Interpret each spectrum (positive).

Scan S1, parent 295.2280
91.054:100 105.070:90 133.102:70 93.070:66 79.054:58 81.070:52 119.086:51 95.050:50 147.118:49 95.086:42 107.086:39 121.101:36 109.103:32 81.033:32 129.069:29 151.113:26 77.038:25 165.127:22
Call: Ion formula C18H31O3+; adduct and structure open. Observed at 4.8 min.

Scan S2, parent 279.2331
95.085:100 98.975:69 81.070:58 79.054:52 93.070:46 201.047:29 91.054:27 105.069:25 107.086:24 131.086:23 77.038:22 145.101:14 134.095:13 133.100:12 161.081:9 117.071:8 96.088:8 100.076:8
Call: Ion formula C18H31O2+; adduct and structure open. Observed at 4.8 min.

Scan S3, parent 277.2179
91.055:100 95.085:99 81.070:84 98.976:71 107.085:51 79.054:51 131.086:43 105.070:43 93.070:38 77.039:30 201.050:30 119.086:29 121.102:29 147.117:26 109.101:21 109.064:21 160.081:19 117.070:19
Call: Fragments: 95.085 C7H11+, 91.055 C7H7+, 81.070 C6H9+, 79.054 C6H7+. Ion formula C18H29O2+; adduct and structure open. Observed at 4.8 min.

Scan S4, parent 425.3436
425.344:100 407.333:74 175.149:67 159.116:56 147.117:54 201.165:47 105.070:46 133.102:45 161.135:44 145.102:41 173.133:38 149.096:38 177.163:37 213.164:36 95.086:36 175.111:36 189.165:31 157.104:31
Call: Main product ions: 407.333 C29H43O+, 175.149 C13H19+. Ion formula C29H45O2+; adduct and structure open. Observed at 4.8 min.

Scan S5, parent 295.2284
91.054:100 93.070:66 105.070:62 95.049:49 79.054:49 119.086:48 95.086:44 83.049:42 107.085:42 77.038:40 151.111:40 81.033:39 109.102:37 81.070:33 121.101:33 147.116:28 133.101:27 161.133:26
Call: Ion formula C18H31O3+; adduct and structure open. Observed at 4.8 min.

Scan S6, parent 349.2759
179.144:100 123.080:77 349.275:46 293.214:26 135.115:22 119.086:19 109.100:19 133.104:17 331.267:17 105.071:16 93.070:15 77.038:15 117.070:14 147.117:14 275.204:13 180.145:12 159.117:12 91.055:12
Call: Ion formula C22H37O3+; adduct and structure open. Observed at 4.9 min.

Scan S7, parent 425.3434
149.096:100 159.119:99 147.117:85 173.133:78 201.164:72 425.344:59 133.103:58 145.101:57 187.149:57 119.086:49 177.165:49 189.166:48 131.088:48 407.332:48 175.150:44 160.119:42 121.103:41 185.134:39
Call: Ion formula C29H45O2+; adduct and structure open. Observed at 4.9 min.

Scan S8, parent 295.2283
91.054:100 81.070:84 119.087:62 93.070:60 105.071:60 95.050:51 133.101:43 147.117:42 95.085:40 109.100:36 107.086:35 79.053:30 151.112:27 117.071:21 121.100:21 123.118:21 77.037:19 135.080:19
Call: Assigned ions: 91.054 C7H7+, 81.070 C6H9+. Ion formula C18H31O3+; adduct and structure open. Observed at 4.9 min.

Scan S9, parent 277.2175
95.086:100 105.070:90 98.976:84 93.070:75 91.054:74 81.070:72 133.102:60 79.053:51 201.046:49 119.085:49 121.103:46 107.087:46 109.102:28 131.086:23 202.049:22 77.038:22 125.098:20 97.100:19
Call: Ion formula C18H29O2+; adduct and structure open. Observed at 4.9 min.

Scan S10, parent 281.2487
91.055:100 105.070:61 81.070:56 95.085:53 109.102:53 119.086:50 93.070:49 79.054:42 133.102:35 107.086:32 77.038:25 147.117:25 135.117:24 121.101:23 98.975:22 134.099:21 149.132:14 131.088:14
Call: Main product ions: 105.070 C8H9+, 95.085 C7H11+, 91.055 C7H7+, 81.070 C6H9+. Ion formula C18H33O2+; adduct and structure open. Observed at 4.9 min.

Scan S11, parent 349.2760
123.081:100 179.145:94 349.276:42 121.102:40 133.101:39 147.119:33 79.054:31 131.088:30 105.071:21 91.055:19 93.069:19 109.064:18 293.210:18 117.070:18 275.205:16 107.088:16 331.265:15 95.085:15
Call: Main product ions: 133.101 C10H13+, 123.081 C8H11O+, 121.102 C9H13+, 105.071 C8H9+, 91.055 C7H7+, 79.054 C6H7+. Ion formula C22H37O3+; adduct and structure open. Observed at 4.9 min.
Possible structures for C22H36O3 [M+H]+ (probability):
  6% 12,15-Epoxy-13,14-dimethyleicosa-10,12,14-trienoic acid, CCCCCc1oc(C=CCCCCCCCCC(=O)O)c(C)c1C
  4% C=CCCC=C(C)CC(C)C=CC=CCC1CC(O)C(C)C(C)(O)O1
  90% not listed

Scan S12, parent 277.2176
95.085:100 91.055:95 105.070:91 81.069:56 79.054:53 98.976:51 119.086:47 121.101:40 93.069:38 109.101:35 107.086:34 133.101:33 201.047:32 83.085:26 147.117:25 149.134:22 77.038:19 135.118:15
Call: Fragment formulas: 105.070 C8H9+, 95.085 C7H11+, 91.055 C7H7+, 79.054 C6H7+. Ion formula C18H29O2+; adduct and structure open. Observed at 4.9 min.

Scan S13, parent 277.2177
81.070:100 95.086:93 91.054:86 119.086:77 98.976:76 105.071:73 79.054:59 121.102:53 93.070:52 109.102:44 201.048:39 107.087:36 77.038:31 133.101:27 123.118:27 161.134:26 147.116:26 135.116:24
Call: Peaks explained: 95.086 C7H11+, 91.054 C7H7+, 81.070 C6H9+. Ion formula C18H29O2+; adduct and structure open. Observed at 5.0 min.

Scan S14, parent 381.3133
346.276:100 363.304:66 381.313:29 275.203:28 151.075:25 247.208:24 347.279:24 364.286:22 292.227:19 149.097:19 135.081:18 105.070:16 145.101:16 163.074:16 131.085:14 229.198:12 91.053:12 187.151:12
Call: Ion formula C22H41N2O3+; adduct and structure open. Observed at 5.0 min.

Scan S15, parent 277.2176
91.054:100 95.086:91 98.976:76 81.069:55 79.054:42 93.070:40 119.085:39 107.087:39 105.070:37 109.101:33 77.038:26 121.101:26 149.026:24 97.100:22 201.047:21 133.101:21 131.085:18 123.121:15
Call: Ion formula C18H29O2+; adduct and structure open. Observed at 5.0 min.

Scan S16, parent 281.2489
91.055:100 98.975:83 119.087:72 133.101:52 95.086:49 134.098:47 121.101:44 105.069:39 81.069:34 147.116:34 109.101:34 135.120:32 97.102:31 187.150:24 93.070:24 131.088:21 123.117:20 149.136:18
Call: Ion formula C18H33O2+; adduct and structure open. Observed at 5.0 min.

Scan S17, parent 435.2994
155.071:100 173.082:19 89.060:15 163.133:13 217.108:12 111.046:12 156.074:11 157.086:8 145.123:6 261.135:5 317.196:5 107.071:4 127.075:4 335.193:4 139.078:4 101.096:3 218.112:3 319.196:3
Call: Fragment formulas: 217.108 C10H17O5+, 173.082 C8H13O4+, 163.133 C8H19O3+, 157.086 C8H13O3+, 155.071 C8H11O3+, 89.060 C4H9O2+. Tentative: Bis[2-(2-butoxyethoxy)ethyl] hexandioate (C22H42O8, [M+H]+), CCCCOCCOCCOC(=O)CCCCC(=O)OCCOCCOCCCC, or a close isomer. Observed at 5.2 min.

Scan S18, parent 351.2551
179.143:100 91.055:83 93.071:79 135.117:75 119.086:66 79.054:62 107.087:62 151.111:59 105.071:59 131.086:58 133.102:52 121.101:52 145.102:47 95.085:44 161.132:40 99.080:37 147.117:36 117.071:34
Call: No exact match. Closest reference: FA 18:3;O ([M+H]+ 295.2268), shifted by +56.0262 (+C3H4O). That gives C21H34O4 ([M+H]+). The link is tentative. Observed at 5.3 min.

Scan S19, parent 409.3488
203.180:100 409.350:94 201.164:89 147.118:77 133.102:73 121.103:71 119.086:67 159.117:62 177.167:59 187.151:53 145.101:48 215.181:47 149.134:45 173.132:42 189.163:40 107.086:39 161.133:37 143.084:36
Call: Ion formula C29H45O+; adduct and structure open. Observed at 5.3 min.

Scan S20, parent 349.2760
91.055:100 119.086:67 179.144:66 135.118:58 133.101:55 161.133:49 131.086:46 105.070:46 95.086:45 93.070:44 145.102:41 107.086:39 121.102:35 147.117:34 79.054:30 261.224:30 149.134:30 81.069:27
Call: Ion formula C22H37O3+; adduct and structure open. Observed at 5.4 min.

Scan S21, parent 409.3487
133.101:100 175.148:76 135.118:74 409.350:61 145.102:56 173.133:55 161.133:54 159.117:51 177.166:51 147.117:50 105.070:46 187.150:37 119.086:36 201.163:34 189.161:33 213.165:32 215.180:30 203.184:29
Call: Ion formula C29H45O+; adduct and structure open. Observed at 5.4 min.

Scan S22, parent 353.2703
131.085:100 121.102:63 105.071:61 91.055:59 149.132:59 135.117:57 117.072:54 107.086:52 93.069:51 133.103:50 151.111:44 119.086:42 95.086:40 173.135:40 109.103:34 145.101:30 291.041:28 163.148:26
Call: Main product ions: 131.085 C10H11+, 121.102 C9H13+. C21H37O4+; most likely C21H36O4 as [M+H]+. No structure assigned. Observed at 5.4 min.

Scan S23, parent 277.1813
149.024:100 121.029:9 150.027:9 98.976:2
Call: Ion formula C17H25O3+; adduct and structure open. Observed at 5.4 min.
Possible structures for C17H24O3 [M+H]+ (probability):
  10% cyclandelate, CC1CC(OC(=O)C(O)c2ccccc2)CC(C)(C)C1
  90% not listed

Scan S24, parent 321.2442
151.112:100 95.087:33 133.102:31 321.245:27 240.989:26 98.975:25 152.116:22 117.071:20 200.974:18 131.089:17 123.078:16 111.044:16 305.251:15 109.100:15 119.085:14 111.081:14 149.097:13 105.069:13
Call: Fragments: 151.112 C10H15O+, 95.087 C7H11+. Ion formula C20H33O3+; adduct and structure open. Observed at 5.4 min.

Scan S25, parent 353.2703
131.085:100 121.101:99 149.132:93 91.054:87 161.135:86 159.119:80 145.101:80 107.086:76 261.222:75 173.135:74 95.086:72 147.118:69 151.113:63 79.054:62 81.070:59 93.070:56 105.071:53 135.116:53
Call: Fragments: 149.132 C11H17+, 131.085 C10H11+, 121.101 C9H13+. C21H37O4+; most likely C21H36O4 as [M+H]+. No structure assigned. Observed at 5.4 min.

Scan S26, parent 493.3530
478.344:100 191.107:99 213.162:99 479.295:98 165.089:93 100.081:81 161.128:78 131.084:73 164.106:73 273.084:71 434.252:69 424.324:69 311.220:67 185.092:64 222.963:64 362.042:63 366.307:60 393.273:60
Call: No annotation. Observed at 5.4 min.

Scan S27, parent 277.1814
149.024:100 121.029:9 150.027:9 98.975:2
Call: Assigned ions: 149.024 C8H5O3+, 121.029 C7H5O2+. Ion formula C17H25O3+; adduct and structure open. Observed at 5.4 min.
Possible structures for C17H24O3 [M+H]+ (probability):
  10% cyclandelate, CC1CC(OC(=O)C(O)c2ccccc2)CC(C)(C)C1
  90% not listed

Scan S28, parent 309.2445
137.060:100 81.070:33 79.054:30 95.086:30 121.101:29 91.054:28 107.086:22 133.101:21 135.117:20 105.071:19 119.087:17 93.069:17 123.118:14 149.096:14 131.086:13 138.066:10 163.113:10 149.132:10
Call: Fragment formulas: 137.060 C8H9O2+, 81.070 C6H9+, 79.054 C6H7+. Ion formula C19H33O3+; adduct and structure open. Observed at 5.5 min.

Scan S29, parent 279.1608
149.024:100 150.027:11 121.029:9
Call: Assigned ions: 149.024 C8H5O3+, 121.029 C7H5O2+. C16H23O4+; most likely C16H22O4 as [M+H]+. No structure assigned. Likely class: Benzene and substituted derivatives. Observed at 5.5 min.
Possible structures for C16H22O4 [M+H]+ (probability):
  44% Octyl hydrogen phthalate, CCCCCCCCOC(=O)c1ccccc1C(=O)O
  8% Dibutyl phthalate, CCCCOC(=O)c1ccccc1C(=O)OCCCC
  4% Butyl isobutyl phthalate, CCCCOC(=O)c1ccccc1C(=O)OCC(C)C
  44% not listed
